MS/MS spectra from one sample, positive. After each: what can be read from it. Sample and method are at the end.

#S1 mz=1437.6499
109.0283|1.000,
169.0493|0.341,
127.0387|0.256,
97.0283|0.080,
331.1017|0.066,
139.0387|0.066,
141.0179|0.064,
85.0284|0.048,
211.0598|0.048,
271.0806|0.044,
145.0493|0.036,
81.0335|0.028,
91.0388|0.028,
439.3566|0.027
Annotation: Precursor ion composition ; no structure assigned. RT = 4.6 min

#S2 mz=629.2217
271.0595|1.000 "C15H11O5+",
133.1010|0.109 "C10H13+",
151.1116|0.103 "C10H15O+",
272.0629|0.069,
109.1011|0.058 "C8H13+",
169.1221|0.039,
215.1277|0.034,
107.0854|0.028,
341.1589|0.022,
81.0335|0.019,
105.0698|0.017,
109.0282|0.017,
81.0700|0.016,
91.0540|0.015
Annotation: Ion formula C32H37O13+; adduct and structure open. Estimated probability 0.98. RT = 4.6 min

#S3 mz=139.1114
83.0492|1.000 "C5H7O+ (C4H8 lost)",
139.1116|0.705 "precursor",
56.9652|0.394,
93.0698|0.364 "C7H9+ (C2H6O lost)",
97.0647|0.360 "C6H9O+ (C3H6 lost)",
79.0543|0.256 "C6H7+ (C3H8O lost)",
55.0547|0.246 "C4H7+ (C5H8O lost)",
95.0854|0.229 "C7H11+ (C2H4O lost)",
69.0701|0.217 "C5H9+ (C4H6O lost)",
81.0700|0.162 "C6H9+ (C3H6O lost)",
121.1011|0.149 "C9H13+ (H2O lost)",
97.0283|0.135,
67.0545|0.133 "C5H7+ (C4H8O lost)",
74.0966|0.098
Annotation: Ion formula C9H15O+; adduct and structure open. Estimated probability 1.00. RT = 4.7 min

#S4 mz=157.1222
69.0701|1.000 "C5H9+ (C4H8O2 lost)",
83.0492|0.630 "C5H7O+ (C4H10O lost)",
55.0547|0.608 "C4H7+",
93.0698|0.512 "C7H9+ (C2H8O2 lost)",
129.0697|0.510,
97.1010|0.446 "C7H13+ (C2H4O2 lost)",
142.0776|0.443,
139.1116|0.394 "C9H15O+ (H2O lost)",
95.0855|0.366 "C7H11+ (C2H6O2 lost)",
157.1212|0.314 "precursor",
97.0647|0.304 "C6H9O+ (C3H8O lost)",
79.0543|0.290 "C6H7+ (C3H10O2 lost)",
115.9637|0.258,
121.1010|0.203 "C9H13+ (2 H2O lost)"
Annotation: Likely formula C9H16O2 ([M+H]+, ion C9H17O2+). Estimated probability 0.71. RT = 4.7 min

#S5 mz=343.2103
109.1011|1.000 "C8H13+",
95.0854|0.924 "C7H11+",
155.1066|0.491 "C9H15O2+",
189.1116|0.439 "C9H17O4+",
67.0545|0.375 "C5H7+",
125.0960|0.370 "C8H13O+",
93.0699|0.312 "C7H9+",
137.0961|0.301 "C9H13O+",
227.1269|0.254 "C12H19O4+",
81.0700|0.242 "C6H9+",
97.1011|0.225 "C7H13+",
121.1009|0.218 "C9H13+",
119.0856|0.216 "C9H11+",
163.1116|0.206 "C11H15O+"
Annotation: Ion formula C18H31O6+; adduct and structure open. Estimated probability 0.96. RT = 4.7 min

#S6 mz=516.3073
184.0732|1.000 "C5H15NO4P+",
104.1069|0.855 "C5H14NO+",
195.0027|0.320,
86.0964|0.230 "C5H12N+",
124.9998|0.089 "C2H6O4P+",
516.3107|0.072 "precursor",
60.0811|0.061 "C3H10N+",
81.0701|0.033,
188.0709|0.031,
344.2578|0.018,
95.0858|0.016,
185.0775|0.014,
498.3049|0.012,
121.1009|0.011
Annotation: Level 3: LPC 18:4 | C26H46NO7P | [M+H]+. RT = 4.7 min

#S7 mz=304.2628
304.2625|1.000 "precursor",
81.0700|0.167 "C6H9+",
95.0854|0.146 "C7H11+",
67.0545|0.137 "C5H7+",
93.0698|0.104 "C7H9+",
98.0600|0.101 "C5H8NO+",
107.0855|0.081 "C8H11+",
109.1011|0.065 "C8H13+",
121.1010|0.064 "C9H13+",
69.0702|0.046 "C5H9+",
79.0542|0.045 "C6H7+",
135.1166|0.036 "C10H15+",
105.0699|0.035 "C8H9+",
119.0852|0.034 "C9H11+"
Annotation: Tentative composition C20H34NO+. Estimated probability 0.78. RT = 4.8 min

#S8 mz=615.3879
95.0854|1.000 "C7H11+",
135.1167|0.758 "C10H15+",
109.1011|0.744 "C8H13+",
107.0854|0.674 "C8H11+",
133.1011|0.646 "C10H13+",
121.1010|0.639 "C9H13+",
149.1324|0.503 "C11H17+",
161.1322|0.492 "C12H17+",
175.1479|0.479 "C13H19+",
147.1167|0.454 "C11H15+",
201.1634|0.453 "C15H21+",
189.1635|0.449 "C14H21+",
119.0854|0.417 "C9H11+",
81.0699|0.412 "C6H9+"
Annotation: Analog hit: a known compound | CC(=O)OCC1(C)C(OC(C)=O)CCC2(C)CC3CCC4C(=CC(=O)C5C(C)(C)C(OC(C)=O)CCC45C)CC3(C)CC21 | [M+H]+ | delta +15.9949 | +O. So [M+H]+ of C36H54O8. Likely change: an extra oxygen (hydroxylated or oxidized form). RT = 4.8 min

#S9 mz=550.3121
184.0732|1.000 "C5H15NO4P+",
104.1069|0.640 "C5H14NO+",
86.0964|0.196 "C5H12N+",
124.9996|0.078 "C2H6O4P+",
550.3102|0.062 "precursor",
60.0812|0.054 "C3H10N+",
532.3061|0.027,
185.0766|0.027,
81.0701|0.011
Annotation: Ion formula C26H49NO9P+; adduct and structure open. Class: Glycerophospholipids. Estimated probability 0.93. RT = 4.8 min

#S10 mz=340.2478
340.2486|1.000 "precursor",
109.0648|0.567 "C7H9O+",
109.1013|0.423 "C8H13+",
322.2375|0.371 "C19H32NO3+ (H2O lost)",
67.0546|0.323 "C5H7+",
81.0699|0.316 "C6H9+",
69.0702|0.312 "C5H9+",
192.1746|0.311 "C13H22N+",
121.1013|0.308 "C9H13+",
93.0698|0.307 "C7H9+",
192.1379|0.303 "C12H18NO+",
138.1272|0.284 "C9H16N+",
95.0854|0.275 "C7H11+",
99.0804|0.246 "C6H11O+"
Annotation: Ion formula C19H34NO4+; adduct and structure open. Estimated probability 0.99. RT = 4.9 min

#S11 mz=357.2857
357.2861|1.000 "precursor",
158.0924|0.388 "C6H12N3O2+",
175.1190|0.223 "C6H15N4O2+",
70.0654|0.191 "C4H8N+",
116.0706|0.156 "C5H10NO2+",
298.2372|0.139 "C17H32NO3+ (CH5N3 lost)",
340.2594|0.136 "C18H34N3O3+ (NH3 lost)",
112.0868|0.115 "C5H10N3+",
115.0865|0.100 "C5H11N2O+",
95.0856|0.048 "C7H11+",
60.0560|0.047,
109.1012|0.046 "C8H13+",
113.0708|0.041 "C5H9N2O+",
297.2546|0.038
Annotation: [M+H]+, C18H36N4O3, C(CCCC)CCCCCCC(=O)NC(CCCNC(=N)N)C(=O)O, Arg-C12:0 [level 2] The spectrum does not place double bonds or branches. RT = 4.9 min

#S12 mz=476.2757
335.2575|1.000 "C21H35O3+",
95.0855|0.325 "C7H11+",
81.0700|0.309 "C6H9+",
67.0546|0.241 "C5H7+",
93.0698|0.180 "C7H9+",
107.0854|0.171 "C8H11+",
121.1012|0.170 "C9H13+",
105.0698|0.149 "C8H9+",
79.0544|0.141 "C6H7+",
119.0852|0.125 "C9H11+",
62.0604|0.123 "C2H8NO+",
304.2624|0.122 "C20H34NO+",
135.1167|0.114 "C10H15+",
184.0731|0.106 "C5H15NO4P+"
Annotation: Ion formula C23H43NO7P+; adduct and structure open. Class: Glycerophospholipids. Estimated probability 1.00. RT = 4.9 min

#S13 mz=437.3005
276.1953|1.000 "C17H26NO2+",
204.1746|0.865 "C14H22N+",
267.2063|0.698 "C15H27N2O2+",
339.2276|0.574 "C18H31N2O4+ (C6H10O lost)",
437.2983|0.463 "precursor",
321.2167|0.215 "C18H29N2O3+",
97.1011|0.142 "C7H13+",
84.0808|0.126 "C5H10N+",
275.2118|0.111 "C17H27N2O+",
125.0961|0.108 "C8H13O+",
71.0857|0.103 "C5H11+",
124.0393|0.094 "C6H6NO2+",
258.1859|0.094 "C17H24NO+",
419.2903|0.078 "C24H39N2O4+ (H2O lost)"
Annotation: Tentative composition C24H41N2O5+. Estimated probability 0.64. RT = 5.0 min

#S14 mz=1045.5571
423.3619|1.000 "C30H47O+",
85.0285|0.612 "C4H5O2+",
141.0181|0.385 "C6H5O4+",
95.0855|0.280 "C7H11+",
203.1793|0.258 "C15H23+",
405.3512|0.240 "C30H45+",
201.1635|0.227 "C15H21+",
109.1011|0.221 "C8H13+",
177.1634|0.200 "C13H21+",
217.1951|0.199 "C16H25+",
189.1636|0.196 "C14H21+",
71.0494|0.191 "C4H7O+",
129.0545|0.185 "C6H9O3+",
161.1324|0.142 "C12H17+"
Annotation: Ion formula C52H85O21+; adduct and structure open. Estimated probability 1.00. RT = 5.0 min

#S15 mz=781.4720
85.0285|1.000 "C4H5O2+",
141.0181|0.902 "C6H5O4+",
423.3613|0.586 "C30H47O+",
203.1794|0.498 "C15H23+",
83.0492|0.490 "C5H7O+",
111.0440|0.467 "C6H7O2+",
95.0855|0.462 "C7H11+",
441.3725|0.435 "C30H49O2+",
109.1012|0.433 "C8H13+",
129.0545|0.382 "C6H9O3+",
189.1637|0.351 "C14H21+",
149.1325|0.297 "C11H17+",
163.1481|0.289 "C12H19+",
135.1167|0.283 "C10H15+"
Annotation: Likely formula C42H68O13 ([M+H]+, ion C42H69O13+). Estimated probability 0.91. RT = 5.0 min

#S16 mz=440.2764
184.0732|1.000 "C5H15NO4P+",
104.1069|0.940 "C5H14NO+",
86.0964|0.206 "C5H12N+",
144.1018|0.140 "C7H14NO2+",
440.2780|0.114 "precursor",
124.9997|0.072 "C2H6O4P+",
422.2664|0.060 "C20H41NO6P+ (H2O lost)",
60.0811|0.057 "C3H10N+",
257.2104|0.038,
95.0855|0.035,
109.1012|0.026,
185.0764|0.021,
105.1102|0.018,
81.0699|0.015
Annotation: lysophosphatidylcholine; LPC 12:0; C20H42NO7P; [M+H]+. RT = 5.1 min

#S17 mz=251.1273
195.0650|1.000 "C10H11O4+ (C4H8 lost)",
177.0546|0.741 "C10H9O3+ (C4H10O lost)",
251.1274|0.328 "precursor",
153.0545|0.299 "C8H9O3+ (C6H10O lost)",
81.0700|0.100 "C6H9+",
95.0856|0.081 "C7H11+",
67.0545|0.065 "C5H7+",
93.0700|0.061 "C7H9+",
109.1009|0.048 "C8H13+",
196.0680|0.046,
178.0580|0.038,
123.0439|0.036,
107.0854|0.035,
121.1009|0.034
Annotation: Ion formula C14H19O4+; adduct and structure open. Estimated probability 1.00. RT = 5.1 min

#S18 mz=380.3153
380.3159|1.000 "precursor",
93.0698|0.383 "C7H9+",
335.2188|0.367,
95.0856|0.347 "C7H11+",
81.0700|0.329 "C6H9+",
133.1008|0.260 "C10H13+",
119.0855|0.258 "C9H11+",
121.1013|0.250 "C9H13+",
107.0855|0.248 "C8H11+",
105.0697|0.228 "C8H9+",
147.1168|0.217 "C11H15+",
195.0994|0.215,
79.0544|0.208 "C6H7+",
67.0545|0.197 "C5H7+"
Annotation: Ion formula C23H42NO3+; adduct and structure open. Estimated probability 0.99. RT = 5.1 min

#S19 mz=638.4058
134.0600|1.000 "C8H8NO+",
152.0705|0.845 "C8H10NO2+",
255.0644|0.156 "C15H11O4+",
184.0736|0.047,
256.0682|0.040,
81.0702|0.037,
70.0654|0.033,
79.0545|0.030,
231.1389|0.028,
93.0700|0.026,
205.1581|0.023,
153.0732|0.022,
131.0865|0.022,
101.9505|0.022
Annotation: Ion formula C38H56NO7+; adduct and structure open. Class: Prenol lipids. Estimated probability 0.98. RT = 5.1 min

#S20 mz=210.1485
192.1380|1.000 "C12H18NO+ (H2O lost)",
164.1432|0.619 "C11H18N+ (CH2O2 lost)",
210.1486|0.615 "precursor",
140.0704|0.411 "C7H10NO2+ (C5H10 lost)",
150.0911|0.131 "C9H12NO+ (C3H8O lost)",
81.0700|0.128 "C6H9+",
137.0834|0.119,
95.0854|0.118 "C7H11+",
122.0962|0.080 "C8H12N+ (C4H8O2 lost)",
94.0651|0.078 "C6H8N+",
67.0545|0.075 "C5H7+",
147.1166|0.070 "C11H15+ (CH5NO2 lost)",
93.0698|0.068 "C7H9+",
107.0854|0.055 "C8H11+"
Annotation: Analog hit: 2-(6-hydroxy-6-methyloctyl)-2H-furan-5-one | CCC(C)(O)CCCCCC1C=CC(=O)O1 | [M+H-H2O]+ | delta +0.9952 | +N -CH. That gives C12H20NO2+. The link is tentative. RT = 5.2 min

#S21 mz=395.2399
395.2423|1.000 "precursor",
195.0991|0.269 "C9H16NaO3+",
335.2198|0.248 "C18H32NaO4+ (C2H4O2 lost)",
267.1198|0.159 "C12H20NaO5+",
81.0700|0.107 "C6H9+",
95.0856|0.081 "C7H11+",
303.2321|0.079 "C20H31O2+ (H5NaO4 lost)",
109.1013|0.060 "C8H13+",
83.0856|0.033 "C6H11+",
93.0701|0.030 "C7H9+",
119.0857|0.028 "C9H11+",
107.0857|0.026 "C8H11+",
377.2322|0.025,
145.1011|0.025 "C11H13+"
Annotation: Likely formula C20H36O6 ([M+Na]+, ion C20H36NaO6+). Estimated probability 0.91. RT = 5.3 min

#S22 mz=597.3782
95.0853|1.000 "C7H11+",
135.1165|0.945 "C10H15+",
149.1325|0.808 "C11H17+",
109.1012|0.793 "C8H13+",
245.1895|0.721 "C17H25O+",
133.1010|0.698 "C10H13+",
107.0853|0.684 "C8H11+",
121.1011|0.636 "C9H13+",
119.0855|0.623 "C9H11+",
161.1326|0.561 "C12H17+",
159.1166|0.470 "C12H15+",
147.1165|0.469 "C11H15+",
227.1790|0.464 "C17H23+",
409.2557|0.457
Annotation: Ion formula C36H53O7+; adduct and structure open. Estimated probability 0.97. RT = 5.3 min

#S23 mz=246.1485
202.1223|1.000 "C13H16NO+ (C2H4O lost)",
246.1500|0.410 "precursor",
218.1536|0.344 "C14H20NO+ (CO lost)",
188.1068|0.216 "C12H14NO+ (C3H6O lost)",
201.1272|0.211 "C14H17O+ (CH3NO lost)",
174.0907|0.126 "C11H12NO+ (C4H8O lost)",
203.1289|0.121,
228.1396|0.107,
120.0808|0.095 "C8H10N+",
97.1011|0.095 "C7H13+",
190.0860|0.076 "C11H12NO2+ (C4H8 lost)",
189.1119|0.071,
162.0552|0.070 "C9H8NO2+ (C6H12 lost)",
125.0959|0.056 "C8H13O+"
Annotation: Ion formula C15H20NO2+; adduct and structure open. Estimated probability 0.99. RT = 5.4 min

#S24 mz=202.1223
145.1012|1.000 "C11H13+ (C2H3NO lost)",
202.1221|0.953 "precursor",
119.0854|0.887 "C9H11+ (C4H5NO lost)",
159.1168|0.850 "C12H15+ (HNCO lost)",
174.0912|0.470 "C11H12NO+ (C2H4 lost)",
131.0854|0.415 "C10H11+ (C3H5NO lost)",
95.0854|0.386 "C7H11+",
105.0697|0.378 "C8H9+ (C5H7NO lost)",
91.0541|0.304 "C7H7+",
81.0700|0.299 "C6H9+",
173.1325|0.294,
133.1011|0.281 "C10H13+ (C3H3NO lost)",
117.0696|0.264 "C9H9+ (C4H7NO lost)",
160.1201|0.257
Annotation: Ion formula C13H16NO+; adduct and structure open. Estimated probability 0.98. RT = 5.4 min.
Possible structures for C13H15NO [M+H]+ (probability): 1-(2-isocyanatopropan-2-yl)-3-prop-1-en-2-ylbenzene, C=C(C)c1cccc(C(C)(C)N=C=O)c1 0.18 | something else 0.82

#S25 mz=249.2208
249.2209|1.000 "precursor",
95.0854|0.465 "C7H11+",
137.0961|0.437 "C9H13O+",
93.0698|0.310 "C7H9+",
67.0545|0.295 "C5H7+",
107.0853|0.287 "C8H11+",
81.0700|0.278 "C6H9+",
109.1011|0.233 "C8H13+",
121.1011|0.229 "C9H13+",
231.2106|0.215 "C17H27+ (H2O lost)",
69.0701|0.188 "C5H9+",
135.1167|0.173 "C10H15+",
79.0544|0.153 "C6H7+",
97.0647|0.151 "C6H9O+"
Annotation: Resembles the [M+H]+ spectrum of b-Caryophyllene oxide (C=C1CCC2OC2(C)CCC2C1CC2(C)C, m/z 221.1900); the precursor differs by +C2H4. Formula C17H28O, [M+H]+. Treat the relationship as a lead only. RT = 5.4 min

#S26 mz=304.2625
304.2626|1.000 "precursor",
81.0699|0.109 "C6H9+",
67.0545|0.108 "C5H7+",
95.0854|0.083 "C7H11+",
98.0599|0.083 "C5H8NO+",
93.0697|0.057 "C7H9+",
69.0701|0.048 "C5H9+",
107.0854|0.043 "C8H11+",
109.1011|0.039 "C8H13+",
55.0546|0.038 "C4H7+",
79.0543|0.036 "C6H7+",
121.1014|0.035 "C9H13+",
105.0698|0.032 "C8H9+",
133.1009|0.026 "C10H13+"
Annotation: Tentative composition C20H34NO+. Estimated probability 0.59. RT = 5.5 min.
Possible structures for C20H33NO [M+H]+ (probability): CCC=CCC=CCC=CCCCCCCCC1=NCCO1 (in silico) 0.12 | something else 0.88

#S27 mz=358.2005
312.1950|1.000 "C20H26NO2+ (CH2O2 lost)",
358.2010|0.500 "precursor",
294.1845|0.212 "C20H24NO+ (CH2O2 + H2O lost)",
228.1016|0.144 "C14H14NO2+",
84.0807|0.143 "C5H10N+",
170.0960|0.111 "C12H12N+",
95.0853|0.107 "C7H11+",
121.1009|0.059 "C9H13+",
67.0544|0.059 "C5H7+",
184.1115|0.058 "C13H14N+",
55.0546|0.057 "C4H7+",
107.0854|0.055 "C8H11+",
93.0696|0.051 "C7H9+",
313.1974|0.051
Annotation: Ion formula C21H28NO4+; adduct and structure open. Estimated probability 0.99. RT = 5.5 min

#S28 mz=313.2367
95.0854|1.000 "C7H11+",
155.1065|0.441,
67.0545|0.377 "C5H7+",
81.0699|0.373 "C6H9+",
109.1010|0.342 "C8H13+",
93.0697|0.275 "C7H9+",
277.2171|0.233,
79.0543|0.208 "C6H7+",
83.0855|0.199 "C6H11+",
107.0853|0.193 "C8H11+",
69.0701|0.193 "C5H9+",
119.0854|0.192 "C9H11+",
137.0957|0.187 "C9H13O+",
55.0546|0.186 "C4H7+"
Annotation: Level 3: related to FA 18:1;O2, with -H2 (-2.0157 Da). So [M+H]+ of C18H32O4. Suggests two fewer hydrogens (one more ring or double bond). The formula is firmer than the structure. RT = 5.5 min

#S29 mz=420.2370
402.2277|1.000 "C23H32NO5+ (H2O lost)",
105.0697|0.883 "C8H9+",
184.0962|0.790 "C9H14NO3+",
131.0851|0.520 "C10H11+",
384.3277|0.513,
95.0854|0.426 "C7H11+",
81.0699|0.425 "C6H9+",
334.1642|0.346 "C18H24NO5+ (C5H10O lost)",
145.1008|0.341 "C11H13+",
117.0699|0.302 "C9H9+",
109.1012|0.285 "C8H13+",
69.0701|0.152 "C5H9+",
133.1012|0.149 "C10H13+",
107.0853|0.147 "C8H11+"
Annotation: Likely formula C23H33NO6 ([M+H]+, ion C23H34NO6+). Estimated probability 0.89. RT = 5.5 min

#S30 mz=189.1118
97.1011|1.000 "C7H13+ (C2H4O4 lost)",
125.0960|0.835 "C8H13O+ (CH2O2 + H2O lost)",
83.0856|0.358 "C6H11+",
55.0547|0.297 "C4H7+",
189.1121|0.264 "precursor",
107.0854|0.238 "C8H11+ (CH6O4 lost)",
67.0545|0.111 "C5H7+",
81.0700|0.101 "C6H9+",
79.0543|0.083 "C6H7+",
69.0337|0.076 "C4H5O+",
133.1013|0.069,
69.0702|0.058 "C5H9+",
135.0803|0.057 "C9H11O+ (3 H2O lost)",
119.0854|0.051
Annotation: Ion formula C9H17O4+; adduct and structure open. Estimated probability 1.00. RT = 5.6 min

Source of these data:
Source given for the study: C57BL/6N
Acquired on: Q Exactive
Latitude and longitude as deposited: 42.06 N, 87.67 W
Material: control food
Time: necropsy
Method: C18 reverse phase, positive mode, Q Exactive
Extract: methanol-water (1:1)
Data set: ONR Primary - Stool
Accession: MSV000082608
